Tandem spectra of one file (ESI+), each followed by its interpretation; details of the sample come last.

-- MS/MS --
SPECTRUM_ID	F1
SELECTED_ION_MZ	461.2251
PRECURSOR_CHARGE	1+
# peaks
72.081 [9999] <C4H10N+>
84.044 [732] <C4H6NO+>
86.096 [2157] <C5H12N+>
102.055 [964] <C4H8NO2+>
134.045 [889] <C4H8NO4+>
148.060 [720] <C5H10NO4+>
173.093 [829] <C7H13N2O3+>
183.113 [1238] <C9H15N2O2+>
201.087 [752] <C8H13N2O4+>
201.123 [6010] <C9H17N2O3+>
215.140 [476] <C10H19N2O3+>
229.119 [5273] <C10H17N2O4+>
233.114 [3891] <C9H17N2O5+>
261.145 [785] <C11H21N2O5+>
-> Ion C19H33N4O9+, likely [M+H]+ of C19H32N4O9; structure open. Eluted at 2.0 min.

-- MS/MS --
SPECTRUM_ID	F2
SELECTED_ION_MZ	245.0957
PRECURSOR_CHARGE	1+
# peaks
56.049 [9999] <C3H6N+>
70.065 [2461] <C4H8N+>
74.060 [243]
84.044 [299]
84.081 [214]
86.060 [2433] <C4H8NO+>
98.060 [1357] <C5H8NO+>
103.021 [197]
110.071 [144]
120.048 [278]
120.081 [1565] <C8H10N+>
124.076 [171]
154.074 [295]
181.098 [146]
-> Ion formula C10H17N2O3S+; adduct and structure open. Eluted at 2.1 min.
Possible structures for C10H16N2O3S [M+H]+ (probability): Cyclo(L-Pro-OMet), C[S+]([O-])CCC1NC(=O)C2CCCN2C1=O 0.20; CSCCC1NC(=O)C2CC(O)CN2C1=O 0.04; something else 0.76

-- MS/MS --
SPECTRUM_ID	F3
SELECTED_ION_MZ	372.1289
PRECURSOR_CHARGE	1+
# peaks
70.065 [1015] <C4H8N+>
84.044 [1390] <C4H6NO+>
84.081 [500] <C5H10N+>
85.028 [589] <C4H5O2+>
99.044 [738] <C5H7O2+>
102.055 [580] <C4H8NO2+>
110.071 [523]
130.050 [850] <C5H8NO3+>
148.060 [1007] <C5H10NO4+>
193.050 [3383] <C10H9O4+>
225.076 [9999] <C11H13O5+>
226.071 [542] <C10H12NO5+>
228.087 [889] <C10H14NO5+>
240.087 [648] <C11H14NO5+>
-> Best ion formula, uncertain: C16H22NO9+. Likely class: Carboxylic acids and derivatives. Eluted at 2.1 min.

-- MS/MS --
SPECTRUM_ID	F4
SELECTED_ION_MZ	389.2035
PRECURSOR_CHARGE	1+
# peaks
72.081 [9999] <C4H10N+>
84.044 [629] <C4H6NO+>
86.096 [1272] <C5H12N+>
110.071 [737] <C5H8N3+>
118.086 [354]
130.050 [369]
143.118 [2116] <C7H15N2O+>
161.092 [1600] <C6H13N2O3+>
171.113 [1581] <C8H15N2O2+>
184.097 [380]
211.108 [495] <C10H15N2O3+>
214.108 [506] <C10H16NO4+>
229.119 [1346] <C10H17N2O4+>
247.130 [416]
-> Ion C16H29N4O7+, likely [M+H]+ of C16H28N4O7; structure open. Eluted at 2.1 min.

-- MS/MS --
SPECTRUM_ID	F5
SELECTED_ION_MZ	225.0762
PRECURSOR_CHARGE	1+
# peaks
91.054 [7099] <C7H7+>
107.049 [4170] <C7H7O+>
120.057 [8900] <C8H8O+•>
121.065 [9149] <C8H9O+>
122.072 [2118] <C8H10O+•>
135.044 [2190] <C8H7O2+ loss of C3H6O3>
147.044 [5190] <C9H7O2+ loss of C2H6O3>
150.068 [8700] <C9H10O2+•>
151.075 [3596] <C9H11O2+ loss of C2H2O3>
165.055 [3049] <C9H9O3+ loss of C2H4O2>
175.039 [1723] <C10H7O3+ loss of CH6O2>
179.070 [3244] <C10H11O3+ loss of CH2O2>
193.050 [9999] <C10H9O4+ loss of CH4O>
225.076 [3659] <precursor>
-> Ion formula C11H13O5+; adduct and structure open. Eluted at 2.1 min.

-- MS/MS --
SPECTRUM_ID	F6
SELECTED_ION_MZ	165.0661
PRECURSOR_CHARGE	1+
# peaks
54.034 [1205] <C3H4N+>
56.049 [1778] <C3H6N+>
67.054 [487] <C5H7+ loss of C3H2N2O2>
68.049 [421] <C4H6N+ loss of C4H3NO2>
91.054 [795] <C7H7+ loss of CH2N2O2>
92.049 [465] <C6H6N+ loss of C2H3NO2>
95.049 [1135] <C6H7O+ loss of C2H2N2O>
95.060 [2322] <C5H7N2+ loss of C3H2O2>
109.076 [3391] <C6H9N2+ loss of C2O2>
119.060 [438] <C7H7N2+ loss of CH2O2>
123.055 [2920] <C6H7N2O+ loss of C2H2O>
123.092 [384]
137.071 [9999] <C7H9N2O+ loss of CO>
165.066 [1279] <precursor>
-> Ion formula C8H9N2O2+; adduct and structure open. Eluted at 2.1 min.

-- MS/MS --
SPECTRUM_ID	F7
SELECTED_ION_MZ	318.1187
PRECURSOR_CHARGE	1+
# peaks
80.049 [406] <C5H6N+>
81.033 [296]
84.044 [5229] <C4H6NO+>
96.044 [312]
98.060 [1654] <C5H8NO+>
108.044 [2495] <C6H6NO+>
109.028 [846] <C6H5O2+>
124.039 [196]
126.055 [9999] <C6H8NO2+>
138.055 [1633] <C7H8NO2+>
144.066 [185]
150.055 [231]
168.066 [2861] <C8H10NO3+>
186.076 [220]
-> Ion formula C13H20NO8+; adduct and structure open. Eluted at 2.1 min.

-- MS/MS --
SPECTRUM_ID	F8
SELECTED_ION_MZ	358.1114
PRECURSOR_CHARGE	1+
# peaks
70.065 [3755] <C4H8N+>
84.044 [1302] <C4H6NO+>
86.096 [807] <C5H12N+>
110.071 [843]
130.050 [656] <C5H8NO3+>
215.139 [702]
216.143 [1078]
248.092 [710]
252.087 [1120] <C12H14NO5+>
268.079 [9999] <C10H15NNaO6+ loss of C3H6O3>
286.090 [947] <C10H17NNaO7+ loss of C3H4O2>
312.108 [886]
340.102 [973]
358.111 [2761] <precursor>
-> Ion C13H21NNaO9+, likely [M+Na]+ of C13H21NO9; structure open. Likely class: Organooxygen compounds. Eluted at 2.1 min.

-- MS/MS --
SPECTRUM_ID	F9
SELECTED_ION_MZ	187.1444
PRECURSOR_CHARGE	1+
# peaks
55.934 [205]
56.049 [176]
60.044 [746] <C2H6NO+>
69.070 [925] <C5H9+>
70.065 [2005]
72.044 [465] <C3H6NO+>
72.937 [201]
86.096 [9999] <C5H12N+>
88.021 [378]
90.948 [137]
113.963 [191]
116.071 [205]
128.107 [3523] <C7H14NO+ from *CCCCCNC(C)=O>
145.134 [2790] <C7H17N2O+ loss of C2H2O>
-> Level 2: N-(5-acetamidopentyl)acetamide | C9H18N2O2 | [M+H]+ | CC(=O)NCCCCCNC(C)=O. Compound class: Organic acids and derivatives > Carboxylic acids and derivatives. Eluted at 2.1 min.

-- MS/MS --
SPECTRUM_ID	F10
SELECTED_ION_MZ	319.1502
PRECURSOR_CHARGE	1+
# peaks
68.049 [1135] <C4H6N+>
72.081 [9999] <C4H10N+>
84.044 [3213] <C4H6NO+>
96.044 [1428] <C5H6NO+>
98.060 [1492] <C5H8NO+>
114.055 [4919] <C5H8NO2+>
118.086 [3296] <C5H12NO2+>
128.071 [1087] <C6H10NO2+>
142.050 [4585] <C6H8NO3+>
156.065 [2519] <C7H10NO3+>
156.102 [673] <C8H14NO2+>
184.097 [4902] <C9H14NO3+>
202.071 [439] <C8H12NO5+>
230.102 [1465] <C10H16NO5+ loss of C3H7NO2>
-> Ion C13H23N2O7+, likely [M+H]+ of C13H22N2O7; structure open. Likely class: Carboxylic acids and derivatives. Eluted at 2.1 min.

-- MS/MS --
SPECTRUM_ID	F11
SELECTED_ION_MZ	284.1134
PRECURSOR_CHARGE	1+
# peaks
123.044 [2795] <C7H7O2+>
124.076 [3430] <C7H10NO+>
135.092 [8100]
137.108 [7260]
149.060 [3806] <C9H9O2+>
151.076 [3657] <C9H11O2+>
153.055 [9999] <C8H9O3+>
163.087 [3530]
165.079 [3901] <C9H11NO2+•>
167.118 [3798]
177.055 [2798] <C10H9O3+>
178.087 [6420] <C10H12NO2+>
195.065 [5390] <C10H11O4+ loss of C3H7NO2>
238.108 [7099] <C12H16NO4+ loss of CH2O2>
-> Ion C13H18NO6+, likely [M+H]+ of C13H17NO6; structure open. Likely class: Carboxylic acids and derivatives. Eluted at 2.1 min.
Possible structures for C13H17NO6 [M+H]+ (probability): COc1cc(CCNC(CC(=O)O)C(=O)O)ccc1O (in silico) 0.13; COc1cc(CCC(=O)NC(CO)C(=O)O)ccc1O 0.04; COc1cc(CC(NC(C)C(=O)O)C(=O)O)ccc1O (in silico) 0.04; something else 0.79

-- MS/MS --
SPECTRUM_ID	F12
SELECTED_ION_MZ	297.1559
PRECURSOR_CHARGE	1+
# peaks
70.065 [3947] <C4H8N+>
71.049 [766] <C4H7O+>
84.044 [977] <C4H6NO+>
84.081 [1266] <C5H10N+>
116.070 [1610] <C5H10NO2+>
123.091 [1999] <C7H11N2+>
130.050 [562] <C5H8NO3+>
136.076 [685] <C8H10NO+>
140.082 [2663] <C6H10N3O+>
158.081 [724] <C7H12NO3+>
165.100 [1113]
192.113 [9999] <C10H14N3O+>
237.134 [735] <C11H17N4O2+ loss of C2H4O2>
297.153 [1207] <precursor>
-> Ion C13H21N4O4+, likely [M+H]+ of C13H20N4O4; structure open. Likely class: Carboxylic acids and derivatives. Eluted at 2.2 min.
Possible structures for C13H20N4O4 [M+H]+ (probability): CC(=O)NC(CCCNc1nc(C)c(O)c(C)n1)C(=O)O (in silico) 0.12; CC(=O)NC(CCCNc1nc(C)cc(CO)n1)C(=O)O (in silico) 0.08; something else 0.80

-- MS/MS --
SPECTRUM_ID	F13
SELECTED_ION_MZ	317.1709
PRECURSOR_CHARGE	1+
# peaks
70.065 [257]
72.081 [3986] <C4H10N+>
84.044 [803] <C4H6NO+>
84.081 [222]
88.076 [489] <C4H10NO+>
108.081 [319]
118.086 [1379] <C5H12NO2+>
126.091 [2783] <C7H12NO+>
130.050 [545] <C5H8NO3+>
154.086 [9999] <C8H12NO2+>
156.102 [341]
184.097 [3996] <C9H14NO3+>
200.092 [2071] <C9H14NO4+>
230.102 [1549] <C10H16NO5+ loss of C4H9NO>
-> Ion C14H25N2O6+, likely [M+H]+ of C14H24N2O6; structure open. Likely class: Carboxylic acids and derivatives. Eluted at 2.2 min.

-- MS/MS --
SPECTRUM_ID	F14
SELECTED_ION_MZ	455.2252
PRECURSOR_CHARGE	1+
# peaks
86.096 [809] <C5H12N+>
110.071 [6264] <C5H8N3+>
138.066 [1035] <C6H8N3O+>
166.061 [9999] <C7H8N3O2+>
201.124 [341]
223.156 [694] <C11H19N4O+>
251.151 [1233] <C12H19N4O2+>
261.135 [901] <C13H17N4O2+>
279.146 [2394] <C13H19N4O3+>
300.156 [401] <C13H22N3O5+>
348.167 [602] <C16H22N5O4+>
366.177 [561] <C16H24N5O5+ loss of C3H7NO2>
437.216 [352]
455.224 [340] <precursor>
-> Ion C19H31N6O7+, likely [M+H]+ of C19H30N6O7; structure open. Likely class: Polypeptides. Eluted at 2.2 min.

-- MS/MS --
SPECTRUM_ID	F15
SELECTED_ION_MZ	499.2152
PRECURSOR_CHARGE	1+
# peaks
86.096 [1352] <C5H12N+>
110.071 [6952] <C5H8N3+>
138.066 [990] <C6H8N3O+>
166.061 [9999] <C7H8N3O2+>
177.087 [485]
223.156 [801] <C11H19N4O+>
251.151 [1440] <C12H19N4O2+>
261.135 [1377] <C13H17N4O2+>
279.146 [2517] <C15H21NO4+•>
300.156 [715]
348.167 [898] <C16H22N5O4+>
366.177 [846] <C16H24N5O5+>
437.217 [652]
455.226 [469] <C19H31N6O7+ loss of CO2>
-> Ion C20H31N6O9+, likely [M+H]+ of C20H30N6O9; structure open. Likely class: Polypeptides. Eluted at 2.2 min.

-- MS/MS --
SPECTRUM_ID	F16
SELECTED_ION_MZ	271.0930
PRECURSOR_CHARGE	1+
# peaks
57.033 [1625] <C3H5O+>
70.065 [2235] <C4H8N+>
84.044 [1537] <C4H6NO+>
84.081 [1948] <C5H10N+>
85.028 [9564] <C4H5O2+>
86.096 [1315] <C5H12N+>
96.044 [1741] <C5H6NO+>
98.060 [1551] <C5H8NO+>
108.044 [1345] <C6H6NO+>
112.076 [1557] <C6H10NO+>
123.055 [4289] <C6H7N2O+>
136.076 [1359] <C8H10NO+>
141.066 [9999] <C6H9N2O2+>
271.094 [5273] <precursor>
-> Ion formula C11H15N2O6+; adduct and structure open. Eluted at 2.2 min.

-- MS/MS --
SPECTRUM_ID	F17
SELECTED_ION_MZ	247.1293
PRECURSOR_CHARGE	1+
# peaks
55.054 [907] <C4H7+>
69.070 [893] <C5H9+>
70.065 [1304] <C4H8N+>
72.081 [9789] <C4H10N+>
84.044 [6005] <C4H6NO+>
84.081 [1474] <C5H10N+>
86.096 [9999] <C5H12N+>
88.039 [5229] <C3H6NO2+>
110.023 [1028] <C5H4NO2+>
113.107 [1163] <C6H13N2+>
118.086 [1855] <C5H12NO2+>
132.102 [2727] <C6H14NO2+>
141.102 [1850] <C7H13N2O+>
144.081 [1452]
-> Ion C10H19N2O5+, likely [M+H]+ of C10H18N2O5; structure open. Likely class: Carboxylic acids and derivatives. Eluted at 2.2 min.
Possible structures for C10H18N2O5 [M+H]+ (probability): gamma-glutamylvaline, CC(C)C(NC(=O)CCC(N)C(=O)O)C(=O)O 0.25; H-glu-val-oh, CC(C)C(NC(=O)C(N)CCC(=O)O)C(=O)O 0.07; Asp-Ile, CCC(C)C(NC(=O)C(N)CC(=O)O)C(=O)O 0.05; 2-amino-5-[[(1S)-1-carboxybutyl]amino]-5-oxopentanoic acid, CCCC(NC(=O)CCC(N)C(=O)O)C(=O)O 0.04; something else 0.59

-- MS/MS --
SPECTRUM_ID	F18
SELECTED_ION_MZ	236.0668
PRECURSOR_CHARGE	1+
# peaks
66.034 [1455] <C4H4N+>
95.060 [1570] <C5H7N2+>
107.060 [1058] <C6H7N2+>
122.071 [840] <C6H8N3+>
123.055 [743] <C6H7N2O+>
125.071 [1097]
137.071 [915] <C7H9N2O+ loss of C3HNO3>
144.056 [886] <C8H6N3+ loss of C2H4O4>
146.071 [5864] <C8H8N3+ loss of C2H2O4>
162.066 [9999] <C8H8N3O+ loss of C2H2O3>
164.082 [2676] <C8H10N3O+ loss of C2O3>
174.067 [704] <C9H8N3O+ loss of CH2O3>
190.061 [1793] <C9H8N3O2+ loss of CH2O2>
236.067 [1103] <precursor>
-> Ion C10H10N3O4+, likely [M+H]+ of C10H9N3O4; structure open. Eluted at 2.2 min.

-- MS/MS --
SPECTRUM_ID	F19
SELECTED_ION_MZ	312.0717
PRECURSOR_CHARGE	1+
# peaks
70.065 [5502] <C4H8N+>
84.044 [9999] <C4H6NO+>
84.081 [546] <C5H10N+>
85.028 [841] <C4H5O2+>
102.055 [2573] <C4H8NO2+>
116.071 [568] <C5H10NO2+>
130.050 [5366] <C5H8NO3+>
136.076 [551] <C8H10NO+>
137.071 [643]
148.060 [2253] <C5H10NO4+>
165.018 [4140] <C8H5O4+>
184.097 [1260]
202.050 [5932] <C11H8NO3+>
213.124 [705]
-> Ion formula C13H14NO8+; adduct and structure open. Likely class: Carboxylic acids and derivatives. Eluted at 2.2 min.

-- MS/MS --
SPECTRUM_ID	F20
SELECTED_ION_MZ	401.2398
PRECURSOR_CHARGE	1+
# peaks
70.065 [155]
84.044 [131]
84.081 [5263] <C5H10N+>
110.071 [102]
114.091 [202]
126.091 [9999] <C7H12NO+>
129.102 [211]
143.118 [220]
171.113 [127]
185.129 [201]
189.123 [3801] <C8H17N2O3+>
213.124 [1466] <C10H17N2O3+>
302.162 [107]
-> Ion C18H33N4O6+, likely [M+H]+ of C18H32N4O6; structure open. Likely class: Carboxylic acids and derivatives. Eluted at 2.2 min.
Possible structures for C18H32N4O6 [M+H]+ (probability): CC(=O)NCCCCC(NC(=O)C(CCCCNC(C)=O)NC(C)=O)C(=O)O 0.43; something else 0.57

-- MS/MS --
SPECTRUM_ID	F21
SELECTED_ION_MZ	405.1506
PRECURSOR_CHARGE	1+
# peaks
72.081 [1341] <C4H10N+>
84.044 [797] <C4H6NO+>
85.028 [736] <C4H5O2+>
99.068 [701]
100.076 [3713] <C5H10NO+>
146.081 [1308] <C6H12NO3+>
148.061 [912] <C5H10NO4+>
154.086 [2773] <C8H12NO2+>
172.097 [2303] <C8H14NO3+>
184.097 [1168] <C9H14NO3+>
212.092 [1003] <C10H14NO4+>
230.103 [9999] <C10H16NO5+>
275.124 [654] <C11H19N2O6+>
359.144 [1078] <C15H23N2O8+ loss of CH2O2>
-> Ion C16H25N2O10+, likely [M+H]+ of C16H24N2O10; structure open. Likely class: Carboxylic acids and derivatives. Eluted at 2.2 min.

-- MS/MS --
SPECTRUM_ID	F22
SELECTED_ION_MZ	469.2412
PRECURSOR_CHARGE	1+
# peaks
86.096 [248]
110.071 [4152] <C5H8N3+>
152.082 [6367] <C7H10N3O+>
177.087 [189]
180.077 [9999] <C8H10N3O2+>
182.045 [243]
200.055 [197]
201.124 [244]
226.071 [228]
275.150 [230]
293.161 [1886] <C14H21N4O3+>
380.193 [392]
451.230 [187]
469.240 [308] <precursor>
-> Ion C20H33N6O7+, likely [M+H]+ of C20H32N6O7; structure open. Likely class: Polypeptides. Eluted at 2.3 min.
Possible structures for C20H32N6O7 [M+H]+ (probability): CC(=O)NC(Cc1cnc[nH]1)C(=O)NC(CC(C)C)C(=O)NC(CO)C(=O)NC(C)C(=O)O (in silico) 0.12; something else 0.88

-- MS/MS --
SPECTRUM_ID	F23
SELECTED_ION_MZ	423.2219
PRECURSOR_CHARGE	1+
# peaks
70.065 [735] <C4H8N+>
74.060 [5395] <C3H8NO+>
110.071 [1313] <C5H8N3+>
118.086 [4411] <C5H12NO2+>
119.090 [925]
165.100 [2113] <C7H14N2NaO+>
166.084 [2614] <C7H13NNaO2+>
184.097 [718] <C9H14NO3+>
211.106 [3752] <C8H16N2NaO3+>
230.102 [774] <C10H16NO5+>
235.106 [1150] <C10H16N2NaO3+>
253.116 [9999] <C10H18N2NaO4+>
335.206 [1449] <C15H28N4NaO3+ loss of C3H4O3>
423.222 [3676] <precursor>
-> Ion C18H32N4NaO6+, likely [M+Na]+ of C18H32N4O6; structure open. Eluted at 2.3 min.
Possible structures for C18H32N4O6 [M+Na]+ (probability): CC(=O)NCCCCC(NC(=O)C(CCCCNC(C)=O)NC(C)=O)C(=O)O 0.45; something else 0.55

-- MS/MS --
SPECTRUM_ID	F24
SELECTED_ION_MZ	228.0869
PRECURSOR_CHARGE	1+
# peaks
55.054 [1341] <C4H7+>
70.065 [2053] <C4H8N+>
72.081 [3745] <C4H10N+>
84.044 [2605] <C4H6NO+>
84.081 [1245] <C5H10N+>
85.028 [2212] <C4H5O2+>
94.065 [1203] <C6H8N+>
97.052 [2529]
98.060 [3598] <C5H8NO+>
108.081 [4506] <C7H10N+>
122.060 [1691] <C7H8NO+>
136.076 [9999] <C8H10NO+ loss of C2H4O4>
164.071 [2065] <C9H10NO2+ loss of CH2O2 + H2O>
182.082 [3103] <C9H12NO3+ loss of CH2O2>
-> Ion formula C10H14NO5+; adduct and structure open. Likely class: Carboxylic acids and derivatives. Eluted at 2.3 min.

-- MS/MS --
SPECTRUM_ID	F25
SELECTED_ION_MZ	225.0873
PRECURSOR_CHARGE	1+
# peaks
68.049 [981] <C4H6N+>
70.065 [695] <C4H8N+>
84.044 [611] <C4H6NO+>
86.060 [576] <C4H8NO+>
123.092 [4465] <C7H11N2+>
125.107 [2417] <C7H13N2+ loss of C3O4>
138.079 [648] <C7H10N2O+•>
141.066 [540] <C6H9N2O2+ loss of C4H4O2>
151.087 [552] <C8H11N2O+ loss of C2H2O3>
166.074 [1633] <C8H10N2O2+•>
179.082 [4548] <C9H11N2O2+ loss of CH2O2>
181.097 [4838] <C9H13N2O2+ loss of CO2>
197.092 [1793] <C9H13N2O3+ loss of CO>
225.087 [9999] <precursor>
-> Ion formula C10H13N2O4+; adduct and structure open. Eluted at 2.3 min.

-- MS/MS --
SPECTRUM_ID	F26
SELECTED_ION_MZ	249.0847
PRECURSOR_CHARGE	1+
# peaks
55.935 [434]
56.050 [489] <C3H6N+>
70.065 [1124] <C4H8N+>
72.081 [473] <C4H10N+>
74.060 [226]
84.044 [205]
104.052 [238]
110.021 [632] <C3H5NNaO2+>
138.053 [2040] <C5H9NNaO2+>
139.087 [850] <C7H11N2O+>
152.032 [9999] <C5H7NNaO3+ loss of C5H7NO>
189.064 [271]
203.053 [337]
249.085 [7026] <precursor>
-> Ion C10H14N2NaO4+, likely [M+Na]+ of C10H14N2O4; structure open. Likely class: Carboxylic acids and derivatives. Eluted at 2.3 min.
Possible structures for C10H14N2O4 [M+Na]+ (probability): C=C(NC(C)=O)C(=O)N1CCCC1C(=O)O (in silico) 0.12; PyroGlu-Pro, O=C1CCC(C(=O)N2CCCC2C(=O)O)N1 0.06; CC1NC(C(=O)N2CCCC2C(=O)O)=CO1 0.04; something else 0.78

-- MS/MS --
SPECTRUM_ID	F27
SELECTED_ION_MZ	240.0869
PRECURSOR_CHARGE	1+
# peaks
60.044 [9999] <C2H6NO+>
85.028 [612] <C4H5O2+>
107.049 [1704] <C7H7O+>
110.060 [960] <C6H8NO+>
134.060 [260]
135.044 [3877] <C8H7O2+>
139.039 [467] <C7H7O3+>
148.076 [268]
152.071 [1844] <C8H10NO2+ loss of C3H4O3>
163.039 [702] <C9H7O3+ loss of C2H7NO2>
180.066 [268]
181.050 [1234] <C9H9O4+ loss of C2H5NO>
194.081 [417] <C10H12NO3+ loss of CH2O2>
198.076 [337]
-> Ion formula C11H14NO5+; adduct and structure open. Likely class: Carboxylic acids and derivatives. Eluted at 2.3 min.

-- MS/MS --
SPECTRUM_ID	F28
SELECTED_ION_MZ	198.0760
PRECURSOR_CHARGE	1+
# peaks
70.065 [543] <C4H8N+>
91.054 [1083] <C7H7+>
95.060 [410]
107.049 [9794] <C7H7O+ loss of C2H5NO3>
110.060 [503] <C6H8NO+ loss of C3H4O3>
111.044 [674] <C6H7O2+ loss of C3H5NO2>
119.049 [1510] <C8H7O+ loss of CH5NO3>
124.076 [696] <C7H10NO+ loss of C2H2O3>
134.060 [356]
135.044 [9999] <C8H7O2+ loss of CH5NO2>
139.039 [2915] <C7H7O3+ loss of C2H5NO>
152.071 [3398] <C8H10NO2+ loss of CH2O2>
163.039 [1680] <C9H7O3+ loss of H2O + NH3>
181.050 [1429] <C9H9O4+ loss of NH3>
-> Ion formula C9H12NO4+; adduct and structure open. Eluted at 2.3 min.

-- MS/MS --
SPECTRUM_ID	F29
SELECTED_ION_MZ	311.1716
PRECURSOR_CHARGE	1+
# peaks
84.044 [238]
84.081 [327]
86.096 [2663] <C5H12N+>
95.060 [602] <C5H7N2+>
110.071 [9999] <C5H8N3+>
112.076 [619]
128.107 [505] <C7H14NO+>
136.076 [237]
140.071 [475] <C7H10NO2+>
143.118 [876] <C7H15N2O+>
152.032 [213]
155.118 [213]
156.077 [7939] <C6H10N3O2+>
164.107 [227]
-> Ion C14H23N4O4+, likely [M+H]+ of C14H22N4O4; structure open. Likely class: Carboxylic acids and derivatives. Eluted at 2.3 min.

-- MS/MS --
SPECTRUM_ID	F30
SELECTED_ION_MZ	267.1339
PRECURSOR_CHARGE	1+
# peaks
84.080 [1017] <C5H10N+>
121.076 [1183] <C7H9N2+>
121.088 [1074] <C8H11N+•>
123.079 [629]
124.087 [643]
136.099 [7519] <C8H12N2+•>
137.107 [5820] <C8H13N2+>
138.091 [724] <C8H12NO+>
148.099 [1152] <C9H12N2+•>
175.123 [798] <C11H15N2+ loss of C2H4O4>
203.118 [951] <C12H15N2O+ loss of CH2O2 + H2O>
221.129 [2387] <C12H17N2O2+ loss of CH2O2>
249.123 [1526] <C13H17N2O3+ loss of H2O>
267.134 [9999] <precursor>
-> Ion C13H19N2O4+, likely [M+H]+ of C13H18N2O4; structure open. Likely class: Carboxylic acids and derivatives. Eluted at 2.3 min.

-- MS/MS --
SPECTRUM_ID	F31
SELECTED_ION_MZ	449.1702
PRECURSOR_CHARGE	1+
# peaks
84.044 [9999] <C4H6NO+>
98.060 [2189] <C5H8NO+>
102.055 [4108] <C4H8NO2+>
104.053 [3515] <C4H10NS+>
129.066 [2003] <C5H9N2O2+>
130.050 [9477] <C5H8NO3+>
146.063 [2636] <C6H12NOS+>
147.076 [7958] <C5H11N2O3+>
174.058 [1243] <C7H12NO2S+>
195.077 [934] <C9H11N2O3+>
223.072 [2663] <C10H11N2O4+>
240.098 [2519] <C10H14N3O4+>
241.082 [5585] <C10H13N2O5+>
258.109 [6513] <C10H16N3O5+>
-> Ion C17H29N4O8S+, likely [M+H]+ of C17H28N4O8S; structure open. Likely class: Polypeptides. Eluted at 2.3 min.
Possible structures for C17H28N4O8S [M+H]+ (probability): CSCCC(NC(C)=O)C(=O)NC(CCC(=O)O)C(=O)NC(CCC(N)=O)C(=O)O (in silico) 0.10; something else 0.90

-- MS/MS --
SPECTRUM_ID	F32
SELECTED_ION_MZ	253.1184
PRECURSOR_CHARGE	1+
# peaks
60.044 [7001] <C2H6NO+>
70.065 [3130] <C4H8N+>
81.033 [1125] <C5H5O+>
83.060 [994] <C4H7N2+>
84.081 [922] <C5H10N+>
95.060 [6630] <C5H7N2+>
110.060 [1780] <C6H8NO+>
115.050 [1295] <C4H7N2O2+>
120.081 [9999] <C8H10N+>
124.076 [1435] <C7H10NO+>
136.076 [3078] <C8H10NO+>
166.086 [2866] <C9H12NO2+ loss of C3H5NO2>
192.102 [1593] <C11H14NO2+ loss of CH3NO2>
207.114 [1089]
-> Ion formula C12H17N2O4+; adduct and structure open. Likely class: Carboxylic acids and derivatives. Eluted at 2.3 min.

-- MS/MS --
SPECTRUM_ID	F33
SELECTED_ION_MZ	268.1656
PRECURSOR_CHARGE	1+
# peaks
70.065 [3247] <C4H8N+>
84.080 [4018] <C5H10N+>
85.028 [216]
98.060 [255]
112.075 [398]
125.071 [4528] <C6H9N2O+>
126.091 [1140] <C7H12NO+>
136.062 [402]
154.074 [385]
181.134 [803] <C10H17N2O+ loss of C3H5NO2>
191.118 [256]
209.128 [9999] <C11H17N2O2+ loss of C2H5NO>
226.155 [2553] <C11H20N3O2+ loss of C2H2O>
268.166 [892] <precursor>
-> Ion C13H22N3O3+, likely [M+H]+ of C13H21N3O3; structure open. Likely class: Carboxylic acids and derivatives. Eluted at 2.4 min.
Possible structures for C13H21N3O3 [M+H]+ (probability): CC(=O)NCCCCC1NC(=O)C2CCCN2C1=O (in silico) 0.21; something else 0.79

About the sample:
Species: Amycolatopsis japonicum
MS platform: Orbitrap ID-X
Preparation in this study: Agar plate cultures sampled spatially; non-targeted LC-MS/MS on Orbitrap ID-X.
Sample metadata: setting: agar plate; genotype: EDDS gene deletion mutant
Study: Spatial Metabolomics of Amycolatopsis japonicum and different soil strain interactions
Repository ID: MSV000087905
